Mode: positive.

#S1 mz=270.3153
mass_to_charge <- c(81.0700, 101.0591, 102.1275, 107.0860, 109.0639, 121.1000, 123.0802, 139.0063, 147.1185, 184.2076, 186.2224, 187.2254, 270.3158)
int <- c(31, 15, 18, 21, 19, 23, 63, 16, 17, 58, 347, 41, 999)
ion <- c(NA, NA, "C6H16N+", NA, NA, NA, NA, NA, NA, NA, "C12H28N+ loss of C6H12", NA, "C18H40N+ (precursor)")
Interpretation: Composition C18H40N+; not identified further. Likely class: Organonitrogen compounds. tR 6.7 min.

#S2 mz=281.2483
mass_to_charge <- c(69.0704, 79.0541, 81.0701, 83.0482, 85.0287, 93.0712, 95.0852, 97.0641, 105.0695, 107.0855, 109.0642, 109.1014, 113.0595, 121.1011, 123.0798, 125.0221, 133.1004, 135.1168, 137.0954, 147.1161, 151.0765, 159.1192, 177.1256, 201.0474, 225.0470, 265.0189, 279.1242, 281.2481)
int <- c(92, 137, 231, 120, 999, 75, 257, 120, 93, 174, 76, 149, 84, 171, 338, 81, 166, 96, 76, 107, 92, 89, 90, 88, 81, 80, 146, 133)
ion <- c("C5H9+", "C6H7+", "C6H9+", "C5H7O+", "C4H5O2+", NA, "C7H11+", "C6H9O+", "C8H9+", "C8H11+", "C7H9O+", "C8H13+", "C6H9O2+", NA, NA, NA, "C10H13+", "C10H15+", NA, "C11H15+", NA, NA, NA, NA, NA, NA, NA, "C18H33O2+ (precursor)")
Interpretation: Composition C18H33O2+; not identified further. tR 8.9 min.
Structure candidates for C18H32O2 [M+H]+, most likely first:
  5,5-dihexylcyclohexane-1,3-dione, CCCCCCC1(CCCCCC)CC(=O)CC(=O)C1: 0.16
  CCCCCCCCCCCCC1CC(=O)C=C(C)O1 (in silico): 0.13
  none of these: 0.71

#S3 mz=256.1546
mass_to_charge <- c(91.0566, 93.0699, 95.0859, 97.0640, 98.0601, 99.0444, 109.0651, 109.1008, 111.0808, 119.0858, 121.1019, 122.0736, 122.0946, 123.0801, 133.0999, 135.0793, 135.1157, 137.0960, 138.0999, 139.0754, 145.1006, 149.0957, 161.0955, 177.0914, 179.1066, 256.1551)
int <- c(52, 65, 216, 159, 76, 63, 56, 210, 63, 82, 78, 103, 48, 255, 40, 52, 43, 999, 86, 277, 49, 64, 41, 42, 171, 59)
ion <- c(NA, "C7H9+", "C7H11+", "C6H9O+", "C5H8NO+", "C5H7O2+", "C7H9O+", "C8H13+", "C7H11O+", "C9H11+", NA, "C8H10O+•", NA, NA, "C10H13+", "C9H11O+", "C10H15+", NA, NA, "C8H11O2+", "C11H13+", "C10H13O+", "C11H13O+ loss of C2H9NO3", NA, "C11H15O2+ loss of C2H7NO2", "C13H22NO4+ (precursor)")
Interpretation: Composition C13H22NO4+; not identified further. tR 10.5 min.

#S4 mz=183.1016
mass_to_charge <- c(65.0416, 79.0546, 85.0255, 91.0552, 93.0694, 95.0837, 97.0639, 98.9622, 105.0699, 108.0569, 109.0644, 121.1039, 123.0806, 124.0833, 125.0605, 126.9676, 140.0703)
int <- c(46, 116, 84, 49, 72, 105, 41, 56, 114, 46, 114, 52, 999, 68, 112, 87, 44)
ion <- c(NA, "C6H7+", NA, "C7H7+ loss of C3H8O3", "C7H9+ loss of C3H6O3", NA, "C6H9O+ loss of C4H6O2", NA, "C8H9+ loss of C2H6O3", NA, "C7H9O+ loss of C3H6O2", NA, NA, NA, "C7H9O2+ loss of C3H6O", NA, NA)
Interpretation: Composition C10H15O3+; not identified further. tR 10.7 min.

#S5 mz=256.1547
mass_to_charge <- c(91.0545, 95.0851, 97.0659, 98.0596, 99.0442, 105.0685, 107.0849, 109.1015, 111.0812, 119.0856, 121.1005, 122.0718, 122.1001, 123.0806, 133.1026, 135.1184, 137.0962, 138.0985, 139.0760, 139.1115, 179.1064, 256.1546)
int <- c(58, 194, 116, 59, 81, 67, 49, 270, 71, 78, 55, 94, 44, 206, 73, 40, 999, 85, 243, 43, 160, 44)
ion <- c("C7H7+", "C7H11+", "C6H9O+", "C5H8NO+", "C5H7O2+", NA, "C8H11+", "C8H13+", "C7H11O+", "C9H11+", NA, NA, NA, NA, NA, NA, NA, NA, "C8H11O2+", "C9H15O+", "C11H15O2+ loss of C2H7NO2", "C13H22NO4+ (precursor)")
Interpretation: Composition C13H22NO4+; not identified further. tR 11.1 min.

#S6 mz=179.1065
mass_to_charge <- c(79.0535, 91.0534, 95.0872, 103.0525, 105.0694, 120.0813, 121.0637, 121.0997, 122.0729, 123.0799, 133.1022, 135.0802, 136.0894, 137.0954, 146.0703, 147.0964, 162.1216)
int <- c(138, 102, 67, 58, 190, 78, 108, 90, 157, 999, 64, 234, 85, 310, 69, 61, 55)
ion <- c("C6H7+", "C7H7+ loss of C4H8O2", NA, NA, "C8H9+ loss of C3H6O2", NA, NA, NA, "C8H10O+•", NA, "C10H13+ loss of CH2O2", "C9H11O+ loss of C2H4O", NA, NA, NA, NA, NA)
Interpretation: Composition C11H15O2+; not identified further. tR 11.2 min.

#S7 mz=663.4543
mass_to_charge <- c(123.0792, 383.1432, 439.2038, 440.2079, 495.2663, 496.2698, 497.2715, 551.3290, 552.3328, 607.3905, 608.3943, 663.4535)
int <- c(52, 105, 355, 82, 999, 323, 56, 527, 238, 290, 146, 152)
ion <- c(NA, "C22H24O4P+", "C26H32O4P+", NA, "C30H40O4P+", NA, NA, "C34H48O4P+", NA, "C38H56O4P+ loss of C4H8", "C38H57O4P+•", "C42H64O4P+ (precursor)")
Interpretation: Level 2: Tris(2,4-di-tert-butylphenyl)phosphate | C42H63O4P | [M+H]+ | CC(C)(C)c1ccc(OP(=O)(Oc2ccc(C(C)(C)C)cc2C(C)(C)C)Oc2ccc(C(C)(C)C)cc2C(C)(C)C)c(C(C)(C)C)c1. Belongs to Organic phosphoric acids and derivatives. tR 11.5 min.

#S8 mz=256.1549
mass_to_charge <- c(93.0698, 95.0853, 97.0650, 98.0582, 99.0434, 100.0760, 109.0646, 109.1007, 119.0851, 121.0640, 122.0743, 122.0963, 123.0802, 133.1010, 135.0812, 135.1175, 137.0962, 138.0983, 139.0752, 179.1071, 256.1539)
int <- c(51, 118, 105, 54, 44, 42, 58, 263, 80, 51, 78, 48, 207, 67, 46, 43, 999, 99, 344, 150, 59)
ion <- c("C7H9+", "C7H11+", "C6H9O+", NA, "C5H7O2+", "C5H10NO+", "C7H9O+", "C8H13+", "C9H11+", NA, NA, "C8H12N+", NA, "C10H13+", "C9H11O+", "C10H15+", NA, NA, "C8H11O2+", "C11H15O2+ loss of C2H7NO2", "C13H22NO4+ (precursor)")
Interpretation: Composition C13H22NO4+; not identified further. tR 11.6 min.

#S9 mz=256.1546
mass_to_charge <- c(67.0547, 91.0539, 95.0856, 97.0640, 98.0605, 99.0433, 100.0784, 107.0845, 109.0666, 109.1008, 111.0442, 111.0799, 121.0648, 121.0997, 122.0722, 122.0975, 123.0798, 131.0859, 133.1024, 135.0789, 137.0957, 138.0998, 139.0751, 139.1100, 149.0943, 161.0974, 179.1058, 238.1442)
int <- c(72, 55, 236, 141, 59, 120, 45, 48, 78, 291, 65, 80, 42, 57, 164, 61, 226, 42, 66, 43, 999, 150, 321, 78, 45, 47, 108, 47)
ion <- c("C5H7+", "C7H7+", "C7H11+", "C6H9O+", "C5H8NO+", "C5H7O2+", NA, "C8H11+", NA, "C8H13+", "C6H7O2+", "C7H11O+", NA, NA, "C8H10O+•", "C8H12N+", NA, "C10H11+", NA, NA, NA, NA, "C8H11O2+", NA, NA, NA, "C11H15O2+ loss of C2H7NO2", "C13H20NO3+ loss of H2O")
Interpretation: Composition C13H22NO4+; not identified further. tR 11.6 min.

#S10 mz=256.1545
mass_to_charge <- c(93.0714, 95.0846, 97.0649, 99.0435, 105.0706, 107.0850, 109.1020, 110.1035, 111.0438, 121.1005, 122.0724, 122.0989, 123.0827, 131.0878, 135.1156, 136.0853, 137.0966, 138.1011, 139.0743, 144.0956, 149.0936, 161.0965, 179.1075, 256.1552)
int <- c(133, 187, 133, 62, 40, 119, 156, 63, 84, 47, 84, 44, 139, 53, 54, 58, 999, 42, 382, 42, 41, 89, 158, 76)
ion <- c(NA, "C7H11+", "C6H9O+", "C5H7O2+", "C8H9+", "C8H11+", "C8H13+", NA, "C6H7O2+", NA, NA, NA, NA, NA, "C10H15+", NA, NA, NA, "C8H11O2+", NA, NA, "C11H13O+ loss of C2H9NO3", "C11H15O2+ loss of C2H7NO2", "C13H22NO4+ (precursor)")
Interpretation: Composition C13H22NO4+; not identified further. tR 12.1 min.

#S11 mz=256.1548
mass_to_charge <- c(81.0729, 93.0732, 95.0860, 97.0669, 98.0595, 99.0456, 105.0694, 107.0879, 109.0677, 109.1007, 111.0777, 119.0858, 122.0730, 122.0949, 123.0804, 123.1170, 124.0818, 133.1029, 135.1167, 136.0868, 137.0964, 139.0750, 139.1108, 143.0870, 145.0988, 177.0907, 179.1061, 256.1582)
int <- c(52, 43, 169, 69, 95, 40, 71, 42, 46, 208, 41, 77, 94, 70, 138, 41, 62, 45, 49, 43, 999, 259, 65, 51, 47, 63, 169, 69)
ion <- c(NA, NA, "C7H11+", NA, "C5H8NO+", NA, "C8H9+", NA, NA, "C8H13+", NA, "C9H11+", NA, NA, NA, "C9H15+", NA, NA, "C10H15+", NA, NA, "C8H11O2+", "C9H15O+", NA, NA, NA, "C11H15O2+ loss of C2H7NO2", NA)
Interpretation: Composition C13H22NO4+; not identified further. tR 12.1 min.

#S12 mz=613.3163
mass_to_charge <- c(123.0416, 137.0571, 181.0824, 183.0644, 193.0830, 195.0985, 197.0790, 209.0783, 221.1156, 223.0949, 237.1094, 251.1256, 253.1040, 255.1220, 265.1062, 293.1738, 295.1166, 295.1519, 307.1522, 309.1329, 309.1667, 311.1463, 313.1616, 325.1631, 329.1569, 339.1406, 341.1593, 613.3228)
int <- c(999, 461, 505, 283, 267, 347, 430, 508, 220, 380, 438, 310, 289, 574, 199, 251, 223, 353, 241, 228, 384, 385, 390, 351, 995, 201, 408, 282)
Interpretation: Not annotated. tR 12.8 min.

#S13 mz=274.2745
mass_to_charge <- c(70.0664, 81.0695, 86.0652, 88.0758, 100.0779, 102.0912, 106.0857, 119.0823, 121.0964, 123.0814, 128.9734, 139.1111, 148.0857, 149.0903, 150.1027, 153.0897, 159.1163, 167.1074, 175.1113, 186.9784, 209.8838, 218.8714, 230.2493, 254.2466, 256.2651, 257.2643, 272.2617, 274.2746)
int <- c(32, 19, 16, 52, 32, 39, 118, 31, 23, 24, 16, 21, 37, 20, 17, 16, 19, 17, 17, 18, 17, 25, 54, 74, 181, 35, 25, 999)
ion <- c(NA, "C6H9+", NA, "C4H10NO+", NA, "C5H12NO+", "C4H12NO2+", NA, NA, NA, NA, "C9H15O+", NA, NA, NA, NA, NA, NA, NA, NA, NA, NA, "C14H32NO+ loss of C2H4O", NA, "C16H34NO+ loss of H2O", NA, NA, "C16H36NO2+ (precursor)")
Interpretation: Composition C16H36NO2+; not identified further. tR 13.2 min.
Structure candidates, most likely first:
  Lauryldiethanolamine, CCCCCCCCCCCCN(CCO)CCO as [M+H]+: 0.34
  Palmitic acid, CCCCCCCCCCCCCCCC(=O)O as [M+NH4]+: 0.20
  Methyl pentadecanoate, CCCCCCCCCCCCCCC(=O)OC as [M+NH4]+: 0.04
  none of these: 0.42

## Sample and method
Instrument: maXis
Method: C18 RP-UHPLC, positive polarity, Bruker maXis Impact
Run type: blank
Project: CIAO C18-LC-MS/MS Positive Polarity
Repository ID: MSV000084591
